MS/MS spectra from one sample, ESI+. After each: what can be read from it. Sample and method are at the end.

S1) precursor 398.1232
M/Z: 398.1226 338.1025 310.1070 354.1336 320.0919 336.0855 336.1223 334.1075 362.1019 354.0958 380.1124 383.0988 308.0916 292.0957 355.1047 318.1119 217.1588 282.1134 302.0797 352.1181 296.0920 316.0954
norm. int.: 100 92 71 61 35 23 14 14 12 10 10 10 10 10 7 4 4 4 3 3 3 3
ion: [C21H20NO7+ (precursor)] [C19H16NO5+] [C18H16NO4+] [C20H20NO5+] [C19H14NO4+] [C19H14NO5+] [C20H18NO4+] [C20H16NO4+] [C21H16NO5+] [C19H16NO6+] [C21H18NO6+] [C20H17NO7+•] [C18H14NO4+] [C18H14NO3+] - [C20H16NO3+] - [C17H16NO3+] - - - -
Assignment: Likely formula C21H19NO7 ([M+H]+, ion C21H20NO7+). (p = 0.93). Eluted at 4.3 min.
Candidates for C21H19NO7 [M+H]+, with the chance of each: CC1OC(CC(=O)O)Cc2c1c(O)c1c3c(c4n(c23)C(C(=O)O)CC4)C=CC1=O (in silico) (7%); CC1OC(CC(=O)O)Cc2c1c(O)c1c3c(c4n(c23)CC(=O)CC4O)C=CC1=O (in silico) (4%); CC1OC(CC(=O)O)Cc2c1c(O)c1c3c(c4n(c23)C(=O)CCC4O)C=CC1=O (in silico) (3%); none of these (86%)

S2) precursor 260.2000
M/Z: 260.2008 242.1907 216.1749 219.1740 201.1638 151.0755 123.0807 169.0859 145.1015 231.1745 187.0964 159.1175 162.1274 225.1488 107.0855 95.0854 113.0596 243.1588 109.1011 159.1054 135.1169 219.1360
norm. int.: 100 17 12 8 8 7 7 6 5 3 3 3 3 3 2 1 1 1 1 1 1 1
ion: [C17H26NO+ (precursor)] [C17H24N+] [C15H22N+] [C15H23O+] [C15H21+] - [C8H11O+] - [C11H13+] [C16H23O+] - [C12H15+] [C11H16N+] - [C8H11+] [C7H11+] - - [C8H13+] - [C10H15+] -
Assignment: Ion formula probably C17H26NO+. (p = 0.86). Eluted at 4.3 min.

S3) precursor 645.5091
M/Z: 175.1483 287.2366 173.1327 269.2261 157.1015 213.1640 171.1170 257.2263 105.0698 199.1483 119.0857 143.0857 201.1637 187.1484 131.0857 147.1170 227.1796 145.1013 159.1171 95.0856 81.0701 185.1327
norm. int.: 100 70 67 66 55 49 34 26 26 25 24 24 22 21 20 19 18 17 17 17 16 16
ion: [C13H19+] [C20H31O+] [C13H17+] [C20H29+] [C12H13+] [C16H21+] [C13H15+] [C19H29+] [C8H9+] [C15H19+] [C9H11+] [C11H11+] [C15H21+] [C14H19+] [C10H11+] [C11H15+] [C17H23+] [C11H13+] [C12H15+] [C7H11+] [C6H9+] [C14H17+]
Assignment: Composition C40H69O6+; not identified further. (p = 0.97). Eluted at 4.4 min.

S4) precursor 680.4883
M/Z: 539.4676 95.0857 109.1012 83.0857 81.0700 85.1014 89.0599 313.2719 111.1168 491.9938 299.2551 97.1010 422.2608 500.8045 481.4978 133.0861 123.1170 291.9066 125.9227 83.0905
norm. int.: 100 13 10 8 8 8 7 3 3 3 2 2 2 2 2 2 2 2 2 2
ion: [C33H63O5+] [C7H11+] [C8H13+] [C6H11+] [C6H9+] [C6H13+] - - - - - - - - - - - - - -
Assignment: Composition C35H71NO9P+; not identified further. Class: Glycerophospholipids. (p = 0.99). Eluted at 4.7 min.

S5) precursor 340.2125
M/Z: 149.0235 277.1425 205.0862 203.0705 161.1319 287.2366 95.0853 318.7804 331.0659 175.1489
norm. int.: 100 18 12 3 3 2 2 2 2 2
ion: [C8H5O3+] [C16H21O4+] - - - - - - - -
Assignment: Likely formula C18H26O5 ([M+NH4]+, ion C18H30NO5+). (p = 0.98). Eluted at 4.6 min.

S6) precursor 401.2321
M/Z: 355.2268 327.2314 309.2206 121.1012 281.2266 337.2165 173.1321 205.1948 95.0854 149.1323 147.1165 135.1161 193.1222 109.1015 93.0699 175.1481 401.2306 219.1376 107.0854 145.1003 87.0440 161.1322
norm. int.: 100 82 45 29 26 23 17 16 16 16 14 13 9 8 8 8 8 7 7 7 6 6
ion: [C23H31O3+] [C22H31O2+] [C22H29O+] [C9H13+] [C21H29+] [C23H29O2+] [C13H17+] [C15H25+] [C7H11+] [C11H17+] [C11H15+] [C10H15+] [C12H17O2+] [C8H13+] [C7H9+] [C13H19+] [C24H33O5+ (precursor)] [C14H19O2+] [C8H11+] [C11H13+] [C4H7O2+] [C12H17+]
Assignment: Composition C24H33O5+; not identified further. (p = 1.00). Eluted at 4.7 min.

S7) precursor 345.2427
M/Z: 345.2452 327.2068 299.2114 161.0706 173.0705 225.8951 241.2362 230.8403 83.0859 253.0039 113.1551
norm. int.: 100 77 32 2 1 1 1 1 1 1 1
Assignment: Unassigned. Eluted at 4.4 min.

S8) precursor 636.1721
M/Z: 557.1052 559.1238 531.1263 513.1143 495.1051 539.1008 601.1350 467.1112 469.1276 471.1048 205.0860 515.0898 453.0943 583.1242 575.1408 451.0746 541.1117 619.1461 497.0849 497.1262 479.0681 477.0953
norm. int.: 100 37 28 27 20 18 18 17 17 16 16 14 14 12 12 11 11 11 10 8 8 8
ion: [C30H21O11+] [C30H23O11+] [C29H23O10+] - [C29H19O8+] [C30H19O10+] [C32H25O12+] [C28H19O7+] [C28H21O7+] [C27H19O8+] [C12H13O3+] - [C27H17O7+] [C32H23O11+] [C30H25NO11+•] [C19H17NO12+•] [C30H21O10+] [C32H27O13+] - - - [C29H17O7+]
Assignment: Likely formula C32H26O13 ([M+NH4]+, ion C32H30NO13+). (p = 0.93). Eluted at 4.3 min.

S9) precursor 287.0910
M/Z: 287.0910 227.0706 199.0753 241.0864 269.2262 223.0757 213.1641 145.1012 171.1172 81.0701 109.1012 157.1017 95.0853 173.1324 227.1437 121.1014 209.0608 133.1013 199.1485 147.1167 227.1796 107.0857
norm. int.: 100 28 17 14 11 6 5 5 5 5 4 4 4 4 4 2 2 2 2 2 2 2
ion: [C16H15O5+ (precursor)] [C14H11O3+] [C13H11O2+] [C15H13O3+] - [C15H11O2+] - - [C13H15+] [C6H9+] - [C12H13+] - - - - [C14H9O2+] - - - - [C8H11+]
Assignment: Likely formula C16H14O5 ([M+H]+, ion C16H15O5+). (p = 0.86). Eluted at 4.3 min.
Candidates for C16H14O5 [M+H]+, with the chance of each: DNPA, CC1=C2C(=O)c3c(O)cccc3C=C2CC(CC(=O)O)O1 (21%); COC(=O)C1CC(=O)c2c(c(O)c3ccccc3c2O)C1 (5%); CC1OC2CC(=O)OC2c2c1c(O)c1ccccc1c2O (4%); COC(=O)C1OC(C)CC2=C1C(=O)c1ccccc1C2=O (4%); methyl 2-(3-hydroxy-1-oxo-2H-benzo[f]chromen-3-yl)acetate, COC(=O)CC1(O)CC(=O)c2c(ccc3ccccc23)O1 (3%); none of these (63%)

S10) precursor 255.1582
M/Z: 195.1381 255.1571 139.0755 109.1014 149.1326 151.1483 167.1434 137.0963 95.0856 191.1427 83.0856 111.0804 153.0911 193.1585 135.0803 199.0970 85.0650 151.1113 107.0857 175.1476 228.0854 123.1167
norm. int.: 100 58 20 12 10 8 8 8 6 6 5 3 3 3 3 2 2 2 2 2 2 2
ion: [C12H19O2+] [C12H24NaO4+ (precursor)] [C8H11O2+] [C8H13+] [C11H17+] [C11H19+] [C11H19O+] [C9H13O+] [C7H11+] - [C6H11+] - - - - - - - - - - -
Assignment: Precursor ion composition C12H24NaO4+; no structure assigned. Eluted at 4.2 min.

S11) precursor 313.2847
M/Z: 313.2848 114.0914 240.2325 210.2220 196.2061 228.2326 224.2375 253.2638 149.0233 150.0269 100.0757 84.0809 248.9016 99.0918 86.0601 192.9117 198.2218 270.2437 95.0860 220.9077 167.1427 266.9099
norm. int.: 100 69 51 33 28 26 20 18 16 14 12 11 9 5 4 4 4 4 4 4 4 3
ion: [C18H37N2O2+ (precursor)] [C6H12NO+] [C15H30NO+] [C14H28N+] [C13H26N+] [C14H30NO+] [C15H30N+] [C16H33N2+] - - [C5H10NO+] [C5H10N+] - [C5H11N2+] [C4H8NO+] - [C13H28N+] [C16H32NO2+] [C7H11+] - [C11H19O+] -
Assignment: Composition C18H37N2O2+; not identified further. (p = 0.97). Eluted at 4.6 min.

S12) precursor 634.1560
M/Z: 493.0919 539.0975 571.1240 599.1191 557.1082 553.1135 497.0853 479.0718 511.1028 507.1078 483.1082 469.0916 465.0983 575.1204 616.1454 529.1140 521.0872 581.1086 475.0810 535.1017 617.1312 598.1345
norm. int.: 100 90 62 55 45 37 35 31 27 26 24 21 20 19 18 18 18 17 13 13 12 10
ion: [C29H17O8+] [C30H19O10+] [C31H23O11+] [C32H23O12+] [C30H21O11+] [C31H21O10+] [C28H17O9+] [C20H17NO13+•] [C29H19O9+] [C30H19O8+] [C28H19O8+] [C27H17O8+] [C28H17O7+] [C30H23O12+] [C32H26NO12+] [C29H21O10+] [C30H17O9+] [C32H21O11+] [C29H15O7+] [C31H19O9+] [C32H25O13+] [C32H24NO11+]
Assignment: Likely formula C32H27NO13 ([M+H]+, ion C32H28NO13+). (p = 0.91). Eluted at 4.5 min.
Candidates for C32H27NO13 [M+H]+, with the chance of each: CC1OC(CC(N)=O)Cc2c(O)c3c(c(O)c21)C(=O)C(C1=CC(=O)c2c(O)c4c(c(O)c2C1=O)C(C)OC(CC(=O)O)C4)=CC3=O (in silico) (10%); none of these (90%)

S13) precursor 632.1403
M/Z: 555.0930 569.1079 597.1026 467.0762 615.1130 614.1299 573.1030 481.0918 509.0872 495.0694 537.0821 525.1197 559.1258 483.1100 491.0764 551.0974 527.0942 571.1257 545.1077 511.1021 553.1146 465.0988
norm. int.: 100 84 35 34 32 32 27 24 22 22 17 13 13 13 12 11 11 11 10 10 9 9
ion: [C30H19O11+] [C31H21O11+] [C32H21O12+] [C27H15O8+] [C32H23O13+] [C32H24NO12+] [C30H21O12+] [C28H17O8+] [C29H17O9+] [C28H15O9+] [C30H17O10+] [C30H21O9+] [C30H23O11+] [C28H19O8+] [C29H15O8+] [C31H19O10+] - [C31H23O11+] [C29H21O11+] [C29H19O9+] [C31H21O10+] [C28H17O7+]
Assignment: Composition C32H26NO13+; not identified further. (p = 0.97). Eluted at 4.7 min.

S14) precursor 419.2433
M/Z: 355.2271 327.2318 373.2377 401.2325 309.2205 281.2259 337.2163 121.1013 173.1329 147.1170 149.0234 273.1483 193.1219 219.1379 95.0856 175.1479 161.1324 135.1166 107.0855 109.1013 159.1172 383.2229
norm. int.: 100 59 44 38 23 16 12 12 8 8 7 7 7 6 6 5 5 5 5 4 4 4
ion: [C23H31O3+] [C22H31O2+] [C23H33O4+] [C24H33O5+] [C22H29O+] [C21H29+] [C23H29O2+] [C9H13+] [C13H17+] [C11H15+] [C8H5O3+] [C17H21O3+] [C12H17O2+] [C14H19O2+] [C7H11+] [C13H19+] [C12H17+] [C10H15+] [C8H11+] [C8H13+] [C12H15+] [C24H31O4+]
Assignment: Composition C24H35O6+; not identified further. (p = 1.00). Eluted at 4.7 min.

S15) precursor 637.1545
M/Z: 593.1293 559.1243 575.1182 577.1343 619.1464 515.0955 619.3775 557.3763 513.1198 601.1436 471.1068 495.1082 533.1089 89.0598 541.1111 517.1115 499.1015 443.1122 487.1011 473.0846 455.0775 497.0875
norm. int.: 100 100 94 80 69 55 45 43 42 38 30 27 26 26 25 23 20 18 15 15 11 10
ion: [C30H25O13+] [C30H23O11+] [C30H23O12+] [C30H25O12+] [C32H27O13+] [C28H19O10+] - - [C29H21O9+] - [C27H19O8+] [C29H19O8+] [C28H21O11+] [C4H9O2+] [C30H21O10+] [C28H21O10+] [C28H19O9+] [C26H19O7+] [C27H19O9+] [C26H17O9+] [C26H15O8+] -
Assignment: Likely formula C32H28O14 ([M+H]+, ion C32H29O14+). (p = 0.95). Eluted at 4.2 min.

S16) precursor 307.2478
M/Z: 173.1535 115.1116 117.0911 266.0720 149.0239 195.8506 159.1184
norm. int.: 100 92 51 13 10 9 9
ion: [C10H21O2+] [C7H15O+] [C6H13O2+] - - - -
Assignment: Likely formula C16H34O5 ([M+H]+, ion C16H35O5+). Class: Organooxygen compounds. (p = 0.95). Eluted at 4.5 min.

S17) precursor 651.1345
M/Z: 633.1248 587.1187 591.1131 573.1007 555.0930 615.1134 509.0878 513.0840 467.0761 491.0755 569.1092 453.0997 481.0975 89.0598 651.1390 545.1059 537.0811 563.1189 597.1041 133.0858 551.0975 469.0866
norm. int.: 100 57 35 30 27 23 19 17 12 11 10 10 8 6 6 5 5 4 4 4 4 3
ion: [C32H25O14+] [C31H23O12+] [C30H23O13+] [C30H21O12+] [C30H19O11+] [C32H23O13+] [C29H17O9+] [C28H17O10+] [C27H15O8+] [C29H15O8+] [C31H21O11+] [C27H17O7+] [C21H21O13+] [C4H9O2+] [C32H27O15+ (precursor)] [C29H21O11+] [C30H17O10+] [C29H23O12+] [C32H21O12+] [C6H13O3+] - -
Assignment: Likely formula C32H26O15 ([M+H]+, ion C32H27O15+). (p = 0.98). Eluted at 4.4 min.

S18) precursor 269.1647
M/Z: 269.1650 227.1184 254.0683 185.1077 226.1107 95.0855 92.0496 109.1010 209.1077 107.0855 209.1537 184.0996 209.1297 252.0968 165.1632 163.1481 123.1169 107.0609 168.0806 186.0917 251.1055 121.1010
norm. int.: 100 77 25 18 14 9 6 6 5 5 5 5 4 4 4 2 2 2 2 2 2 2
ion: [C17H21N2O+ (precursor)] [C14H15N2O+] - [C12H13N2+] [C14H14N2O+•] [C7H11+] [C6H6N+] [C8H13+] [C14H13N2+] [C8H11+] - - - - - - - - - - - -
Assignment: Likely formula C17H20N2O ([M+H]+, ion C17H21N2O+). (p = 0.94). Eluted at 4.7 min.
Candidates for C17H20N2O [M+H]+, with the chance of each: CC(=O)Nc1ccc(N(c2ccccc2)C(C)C)cc1 (in silico) (15%); none of these (85%)

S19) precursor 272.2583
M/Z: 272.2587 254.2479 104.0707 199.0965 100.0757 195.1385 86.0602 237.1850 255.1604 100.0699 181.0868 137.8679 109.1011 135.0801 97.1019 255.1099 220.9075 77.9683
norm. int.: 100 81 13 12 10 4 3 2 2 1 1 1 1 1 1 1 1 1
ion: [C16H34NO2+ (precursor)] [C16H32NO+] [C4H10NO2+] - [C5H10NO+] - [C4H8NO+] - - - - - - - - - - -
Assignment: Likely formula C16H33NO2 ([M+H]+, ion C16H34NO2+). (p = 0.96). Eluted at 4.5 min.

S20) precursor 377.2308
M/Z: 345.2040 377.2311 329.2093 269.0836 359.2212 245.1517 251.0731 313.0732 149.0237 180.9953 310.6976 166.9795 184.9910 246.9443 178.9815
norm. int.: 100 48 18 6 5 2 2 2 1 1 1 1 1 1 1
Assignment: Unassigned. Eluted at 4.3 min.

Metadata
Sample origin: Amycolatopsis
MS platform: Q-Exactive
Preparation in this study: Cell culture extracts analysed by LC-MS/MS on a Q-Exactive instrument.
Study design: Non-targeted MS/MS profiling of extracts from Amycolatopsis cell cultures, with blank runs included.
Method: Q-Exactive LC-MS/MS
Material: cell culture extract
Project: Amycolatopsis Extracts
Repository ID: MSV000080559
